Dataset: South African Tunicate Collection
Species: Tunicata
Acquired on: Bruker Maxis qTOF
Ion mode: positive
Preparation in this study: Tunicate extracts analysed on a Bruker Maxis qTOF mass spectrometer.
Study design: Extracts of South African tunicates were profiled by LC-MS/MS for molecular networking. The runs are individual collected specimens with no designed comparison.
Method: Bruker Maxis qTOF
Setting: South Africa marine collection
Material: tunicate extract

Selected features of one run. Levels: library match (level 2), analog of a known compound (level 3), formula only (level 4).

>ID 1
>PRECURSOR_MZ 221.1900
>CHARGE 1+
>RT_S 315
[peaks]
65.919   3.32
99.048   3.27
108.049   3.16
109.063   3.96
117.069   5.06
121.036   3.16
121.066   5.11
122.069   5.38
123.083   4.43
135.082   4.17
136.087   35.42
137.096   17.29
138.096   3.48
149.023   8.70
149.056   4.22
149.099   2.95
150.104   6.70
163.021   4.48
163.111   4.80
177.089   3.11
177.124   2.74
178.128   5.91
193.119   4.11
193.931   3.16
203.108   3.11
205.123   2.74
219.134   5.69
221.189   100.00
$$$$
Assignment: Composition C15H25O+; not identified further.
Annotated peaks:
- m/z 221.189 C15H25O+ precursor
- m/z 163.111 C11H15O+ (loss of C4H10)
- m/z 137.096 C9H13O+ (loss of C6H12)
- m/z 121.066 C8H9O+
- m/z 117.069 C9H9+

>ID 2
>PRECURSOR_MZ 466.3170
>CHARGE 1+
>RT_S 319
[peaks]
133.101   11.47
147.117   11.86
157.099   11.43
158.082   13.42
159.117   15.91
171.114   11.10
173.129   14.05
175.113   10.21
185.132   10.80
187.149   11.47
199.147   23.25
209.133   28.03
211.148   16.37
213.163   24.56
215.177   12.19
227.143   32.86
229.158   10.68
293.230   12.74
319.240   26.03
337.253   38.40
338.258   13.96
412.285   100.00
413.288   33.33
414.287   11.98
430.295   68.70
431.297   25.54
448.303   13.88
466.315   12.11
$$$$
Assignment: Level 2: glycocholic acid | C26H43NO6 | [M+H]+ | CC(CCC(=O)NCC(=O)O)C1CCC2C3C(O)CC4CC(O)CCC4(C)C3CC(O)C12C No standard was run, so an isomer is possible.
Annotated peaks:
- m/z 466.315 C26H44NO6+ precursor
- m/z 448.303 C26H42NO5+ (loss of H2O)
- m/z 430.295 C26H40NO4+ (loss of 2 H2O)
- m/z 412.285 C26H38NO3+ (loss of 3 H2O)
- m/z 337.253 C24H33O+
- m/z 319.240 C24H31+
- m/z 229.158 C16H21O+
- m/z 227.143 C16H19O+
- m/z 213.163 C16H21+
- m/z 211.148 C16H19+
- m/z 209.133 C16H17+
- m/z 199.147 C15H19+
- m/z 187.149 C14H19+
- m/z 185.132 C14H17+
- m/z 159.117 C12H15+
- m/z 158.082 C7H12NO3+ (piece *C(C)CCC(=O)NCC(=O)O)

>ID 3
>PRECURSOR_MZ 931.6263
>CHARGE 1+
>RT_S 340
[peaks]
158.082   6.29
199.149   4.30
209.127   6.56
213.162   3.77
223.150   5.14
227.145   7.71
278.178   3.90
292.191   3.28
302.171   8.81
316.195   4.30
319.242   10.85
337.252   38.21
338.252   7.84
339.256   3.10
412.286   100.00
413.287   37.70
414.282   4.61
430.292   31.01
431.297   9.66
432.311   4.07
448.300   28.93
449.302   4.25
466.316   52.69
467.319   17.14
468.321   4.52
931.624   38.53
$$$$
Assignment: Composition C52H87N2O12+; not identified further. Class: Steroids and steroid derivatives.
Annotated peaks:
- m/z 931.624 C52H87N2O12+ precursor
- m/z 466.316 C26H44NO6+
- m/z 448.300 C33H38N+
- m/z 432.311 C26H42NO4+
- m/z 414.282 C29H36NO+
- m/z 412.286 C26H38NO3+
- m/z 338.252 C16H36NO6+
- m/z 337.252 C24H33O+
- m/z 319.242 C24H31+
- m/z 227.145 C16H19O+
- m/z 223.150 C17H19+
- m/z 209.127 C11H17N2O2+
- m/z 199.149 C15H19+
- m/z 158.082 C7H12NO3+

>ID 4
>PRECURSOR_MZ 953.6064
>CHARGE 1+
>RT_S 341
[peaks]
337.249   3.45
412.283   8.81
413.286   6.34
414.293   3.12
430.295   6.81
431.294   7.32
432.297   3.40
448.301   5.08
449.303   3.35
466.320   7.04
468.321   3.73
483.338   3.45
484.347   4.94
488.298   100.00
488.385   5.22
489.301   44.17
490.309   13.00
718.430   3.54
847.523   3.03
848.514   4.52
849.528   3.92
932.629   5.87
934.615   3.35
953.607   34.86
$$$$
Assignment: Composition C52H86N2NaO12+; not identified further. Class: Steroids and steroid derivatives.
Annotated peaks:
- m/z 953.607 C52H86N2NaO12+ precursor
- m/z 488.385 C32H51NNaO+

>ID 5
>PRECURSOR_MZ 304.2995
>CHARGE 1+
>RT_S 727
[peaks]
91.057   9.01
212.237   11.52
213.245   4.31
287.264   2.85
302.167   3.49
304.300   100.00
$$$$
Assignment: Composition C21H38N+; not identified further. Class: Benzene and substituted derivatives.
Annotated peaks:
- m/z 304.300 C21H38N+ precursor
- m/z 212.237 C14H30N+ (loss of C7H8)

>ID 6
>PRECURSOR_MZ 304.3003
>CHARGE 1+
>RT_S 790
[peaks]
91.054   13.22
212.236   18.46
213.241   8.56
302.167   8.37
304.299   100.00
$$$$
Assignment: Composition C21H38N+; not identified further. Class: Benzene and substituted derivatives.
Annotated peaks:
- m/z 304.299 C21H38N+ precursor
- m/z 212.236 C14H30N+ (loss of C7H8)
- m/z 91.054 C7H7+
